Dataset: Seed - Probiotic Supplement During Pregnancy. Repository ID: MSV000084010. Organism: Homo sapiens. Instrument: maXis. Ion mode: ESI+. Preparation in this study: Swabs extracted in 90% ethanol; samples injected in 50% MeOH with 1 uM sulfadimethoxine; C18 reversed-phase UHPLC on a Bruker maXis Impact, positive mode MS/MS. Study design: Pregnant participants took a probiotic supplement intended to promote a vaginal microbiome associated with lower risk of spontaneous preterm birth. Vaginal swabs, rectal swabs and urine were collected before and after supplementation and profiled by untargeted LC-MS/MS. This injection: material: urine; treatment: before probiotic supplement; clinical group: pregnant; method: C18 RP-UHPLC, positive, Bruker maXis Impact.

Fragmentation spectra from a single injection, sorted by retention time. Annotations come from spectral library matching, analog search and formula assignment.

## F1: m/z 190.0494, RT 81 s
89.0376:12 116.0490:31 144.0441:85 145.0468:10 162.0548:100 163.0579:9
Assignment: Putatively Kynurenic acid (C10H7NO3, [M+H]+): O=C(O)c1cc(O)c2ccccc2n1 Stereochemistry is not determined.
Peak assignments: 162.0548 = C9H8NO2+; 144.0441 = C9H6NO+; 116.0490 = C8H6N+; 89.0376 = C7H5+

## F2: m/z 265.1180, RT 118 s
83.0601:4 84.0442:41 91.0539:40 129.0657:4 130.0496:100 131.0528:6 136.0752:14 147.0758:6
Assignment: Neutral formula C13H16N2O4 ([M+H]+); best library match Phenylacetylglutamine, SMILES NC(=O)CCC(NC(=O)Cc1ccccc1)C(=O)O. Compound class: Carboxylic acids and derivatives.
Peak assignments: 147.0758 = C5H11N2O3+ (*NC(CCC(N)=O)C(=O)O); 136.0752 = C8H10NO+ (*NC(=O)Cc1ccccc1); 130.0496 = C5H8NO3+ (*C(CCC(N)=O)C(=O)O); 129.0657 = C5H9N2O2+; 91.0539 = C7H7+ benzyl/tropylium; 84.0442 = C4H6NO+; 83.0601 = C4H7N2+

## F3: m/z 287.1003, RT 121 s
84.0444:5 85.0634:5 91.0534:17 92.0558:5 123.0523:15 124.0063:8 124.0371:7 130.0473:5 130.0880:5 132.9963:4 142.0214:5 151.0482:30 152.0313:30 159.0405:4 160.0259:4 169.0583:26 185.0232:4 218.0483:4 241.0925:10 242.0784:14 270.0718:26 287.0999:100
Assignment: C13H16N2O4, seen as [M+Na]+; assigned to Phenylacetylglutamine, NC(=O)CCC(NC(=O)Cc1ccccc1)C(=O)O. Likely class: Carboxylic acids and derivatives. Estimated probability 0.94.
Peak assignments: 287.0999 = C13H16N2NaO4+ (precursor); 270.0718 = C13H13NNaO4+; 242.0784 = C12H13NNaO3+; 169.0583 = C5H10N2NaO3+; 152.0313 = C5H7NNaO3+; 151.0482 = C5H8N2NaO2+; 130.0473 = C3H9NNaO3+; 124.0371 = C4H7NNaO2+; 123.0523 = C4H8N2NaO+; 91.0534 = C7H7+ benzyl/tropylium; 84.0444 = C4H6NO+
Possible structures for C13H16N2O4 [M+Na]+ (probability): Phenylacetylglutamine, NC(=O)CCC(NC(=O)Cc1ccccc1)C(=O)O 94%; none of these 6%

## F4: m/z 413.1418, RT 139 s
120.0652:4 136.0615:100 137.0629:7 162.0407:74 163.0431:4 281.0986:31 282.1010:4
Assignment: [M+H]+ of N6-Threonylcarbamoyladenosine (C15H20N6O8); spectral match. OCC1OC(n2cnc3c(NC(=O)NC(C(=O)O)C(C)O)ncnc32)C(O)C1O. Class: Purine nucleosides.
Peak assignments: 281.0986 = C10H13N6O4+ (*n1cnc2c(NC(=O)NC(C(=O)O)C(C)O)ncnc21); 162.0407 = C6H4N5O+; 136.0615 = C5H6N5+ protonated adenine; 120.0652 = C4H10NO3+ (*NC(C(=O)O)C(C)O)

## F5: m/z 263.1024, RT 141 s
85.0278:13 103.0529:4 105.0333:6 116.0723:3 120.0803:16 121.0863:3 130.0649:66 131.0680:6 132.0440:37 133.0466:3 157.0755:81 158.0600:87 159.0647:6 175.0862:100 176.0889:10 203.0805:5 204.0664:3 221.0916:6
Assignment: Likely formula C13H14N2O4 ([M+H]+, ion C13H15N2O4+). Estimated probability 0.97.
Peak assignments: 221.0916 = C11H13N2O3+; 203.0805 = C11H11N2O2+; 175.0862 = C10H11N2O+; 158.0600 = C10H8NO+; 157.0755 = C10H9N2+; 132.0440 = C8H6NO+; 130.0649 = C9H8N+; 120.0803 = C8H10N+; 105.0333 = C7H5O+; 85.0278 = C4H5O2+
Possible structures for C13H14N2O4 [M+H]+ (probability): 2-acetamido-3-(2-oxo-1,3-dihydroindol-3-yl)propanoic acid, CC(=O)NC(CC1C(=O)Nc2ccccc21)C(=O)O 30%; CC(=O)N1C(C(=O)O)CC2(O)c3ccccc3NC12 15%; none of these 55%

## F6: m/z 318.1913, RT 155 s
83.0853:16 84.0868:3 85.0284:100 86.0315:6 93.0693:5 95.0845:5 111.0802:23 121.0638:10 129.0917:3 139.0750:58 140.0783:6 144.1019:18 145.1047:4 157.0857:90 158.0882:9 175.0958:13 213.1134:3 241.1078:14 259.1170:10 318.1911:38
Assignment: Level 3: CAR 8:1;O2 | C15H27NO6 | [M+H]+.
Peak assignments: 318.1911 = C15H28NO6+ (precursor); 259.1170 = C12H19O6+; 175.0958 = C8H15O4+; 157.0857 = C8H13O3+; 144.1019 = C7H14NO2+; 139.0750 = C8H11O2+; 121.0638 = C8H9O+; 111.0802 = C7H11O+; 95.0845 = C7H11+; 93.0693 = C7H9+; 85.0284 = C4H5O2+; 83.0853 = C6H11+

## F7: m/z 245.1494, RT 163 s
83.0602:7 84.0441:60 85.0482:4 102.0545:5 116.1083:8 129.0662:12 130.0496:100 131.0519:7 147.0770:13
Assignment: C11H20N2O4, [M+H]+, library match (level 2). SMILES CCCCCC(=O)NC(CCC(N)=O)C(=O)O.
Peak assignments: 147.0770 = C5H11N2O3+ (*NC(CCC(N)=O)C(=O)O); 130.0496 = C5H8NO3+ (*C(CCC(N)=O)C(=O)O); 129.0662 = C5H9N2O2+; 102.0545 = C4H8NO2+; 84.0441 = C4H6NO+; 83.0602 = C4H7N2+

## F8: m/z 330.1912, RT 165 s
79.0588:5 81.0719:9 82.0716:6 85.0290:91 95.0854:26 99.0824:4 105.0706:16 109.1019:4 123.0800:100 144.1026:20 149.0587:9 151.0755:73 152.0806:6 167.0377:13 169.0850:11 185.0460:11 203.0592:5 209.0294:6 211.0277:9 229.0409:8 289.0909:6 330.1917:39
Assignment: acylcarnitine; CAR 9:2;O2; C16H27NO6; [M+H]+.
Peak assignments: 330.1917 = C16H28NO6+ (precursor); 169.0850 = C9H13O3+; 151.0755 = C9H11O2+; 149.0587 = C9H9O2+; 144.1026 = C7H14NO2+; 123.0800 = C8H11O+; 109.1019 = C8H13+; 105.0706 = C8H9+; 95.0854 = C7H11+; 85.0290 = C4H5O2+

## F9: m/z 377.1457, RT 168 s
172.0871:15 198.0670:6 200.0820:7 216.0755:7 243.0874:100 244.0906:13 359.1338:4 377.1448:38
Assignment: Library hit: Riboflavin; C17H20N4O6; [M+H]+; Cc1cc2nc3c(=O)[nH]c(=O)nc-3n(CC(O)C(O)C(O)CO)c2cc1C.
Peak assignments: 377.1448 = C17H21N4O6+ (precursor); 359.1338 = C17H19N4O5+; 243.0874 = C12H11N4O2+ (*n1c2nc(=O)[nH]c(=O)c-2nc2cc(C)c(C)cc21); 200.0820 = C11H10N3O+; 172.0871 = C10H10N3+

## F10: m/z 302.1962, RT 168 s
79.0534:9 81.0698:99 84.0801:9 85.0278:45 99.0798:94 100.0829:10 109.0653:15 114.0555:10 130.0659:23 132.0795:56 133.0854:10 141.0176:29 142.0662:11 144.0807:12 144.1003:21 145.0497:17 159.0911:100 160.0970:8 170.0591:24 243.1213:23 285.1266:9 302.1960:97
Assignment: acylcarnitine; CAR 8:1;O; C15H27NO5; [M+H]+.
Peak assignments: 302.1960 = C15H28NO5+ (precursor); 243.1213 = C12H19O5+; 145.0497 = C6H9O4+; 144.0807 = C10H10N+; 141.0176 = C6H5O4+; 132.0795 = C9H10N+; 114.0555 = C5H8NO2+; 109.0653 = C7H9O+; 99.0798 = C6H11O+; 85.0278 = C4H5O2+; 84.0801 = C5H10N+; 81.0698 = C6H9+; 79.0534 = C6H7+

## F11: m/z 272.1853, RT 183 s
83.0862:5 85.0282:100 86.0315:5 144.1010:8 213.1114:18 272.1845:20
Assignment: Level 3: CAR 7:1 | C14H25NO4 | [M+H]+.
Peak assignments: 272.1845 = C14H26NO4+ (precursor); 213.1114 = C11H17O4+; 144.1010 = C7H14NO2+; 85.0282 = C4H5O2+; 83.0862 = C6H11+

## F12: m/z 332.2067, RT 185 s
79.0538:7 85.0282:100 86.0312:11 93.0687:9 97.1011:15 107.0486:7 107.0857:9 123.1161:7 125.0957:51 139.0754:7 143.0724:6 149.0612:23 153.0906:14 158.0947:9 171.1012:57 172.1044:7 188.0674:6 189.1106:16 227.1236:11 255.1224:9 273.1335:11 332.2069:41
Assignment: Lipid: CAR 9:1;O2 (C16H29NO6, [M+H]+).
Peak assignments: 332.2069 = C16H30NO6+ (precursor); 273.1335 = C13H21O6+; 255.1224 = C13H19O5+; 171.1012 = C9H15O3+; 153.0906 = C9H13O2+; 139.0754 = C8H11O2+; 125.0957 = C8H13O+; 123.1161 = C9H15+; 107.0857 = C8H11+; 107.0486 = C7H7O+; 97.1011 = C7H13+; 93.0687 = C7H9+; 85.0282 = C4H5O2+; 79.0538 = C6H7+
